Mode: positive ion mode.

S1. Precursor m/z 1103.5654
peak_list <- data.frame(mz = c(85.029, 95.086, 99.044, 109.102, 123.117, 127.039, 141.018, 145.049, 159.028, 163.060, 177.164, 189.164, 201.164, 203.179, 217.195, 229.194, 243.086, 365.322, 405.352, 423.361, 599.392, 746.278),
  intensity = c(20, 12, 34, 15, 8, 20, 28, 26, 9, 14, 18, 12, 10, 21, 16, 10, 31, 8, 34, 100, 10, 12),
  ion = c("C4H5O2+", "C7H11+", "C5H7O2+", "C8H13+", "C9H15+", "C6H7O3+", "C6H5O4+", "C6H9O4+", "C6H7O5+", "C6H11O5+", "C13H21+", "C14H21+", "C15H21+", "C15H23+", "C16H25+", NA, "C11H15O6+", NA, "C30H45+", "C30H47O+", NA, NA))
Ion formula C54H87O23+; adduct and structure open. Confidence 0.99. It comes off at 5.5 min.

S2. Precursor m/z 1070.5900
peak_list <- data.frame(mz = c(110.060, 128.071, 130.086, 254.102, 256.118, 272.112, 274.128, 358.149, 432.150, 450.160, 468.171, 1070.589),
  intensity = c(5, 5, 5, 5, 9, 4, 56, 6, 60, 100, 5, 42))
Unassigned. It comes off at 5.5 min.

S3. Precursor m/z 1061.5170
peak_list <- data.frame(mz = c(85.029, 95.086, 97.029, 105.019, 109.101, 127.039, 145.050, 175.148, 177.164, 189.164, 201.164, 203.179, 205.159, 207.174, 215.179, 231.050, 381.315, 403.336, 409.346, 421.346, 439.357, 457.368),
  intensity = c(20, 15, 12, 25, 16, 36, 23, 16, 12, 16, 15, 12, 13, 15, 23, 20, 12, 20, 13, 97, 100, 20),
  ion = c("C4H5O2+", "C7H11+", "C5H5O2+", "C3H5O4+", "C8H13+", "C6H7O3+", "C6H9O4+", "C13H19+", "C13H21+", "C14H21+", "C15H21+", "C15H23+", "C14H21O+", "C14H23O+", "C16H23+", "C9H11O7+", "C27H41O+", "C30H43+", "C29H45O+", "C30H45O+", "C30H47O2+", "C30H49O3+"))
Ion formula C51H81O23+; adduct and structure open. Confidence 0.96. It comes off at 5.5 min.

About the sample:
Organism or sample type: Galega officinalis
MS platform: Orbitrap Fusion
Study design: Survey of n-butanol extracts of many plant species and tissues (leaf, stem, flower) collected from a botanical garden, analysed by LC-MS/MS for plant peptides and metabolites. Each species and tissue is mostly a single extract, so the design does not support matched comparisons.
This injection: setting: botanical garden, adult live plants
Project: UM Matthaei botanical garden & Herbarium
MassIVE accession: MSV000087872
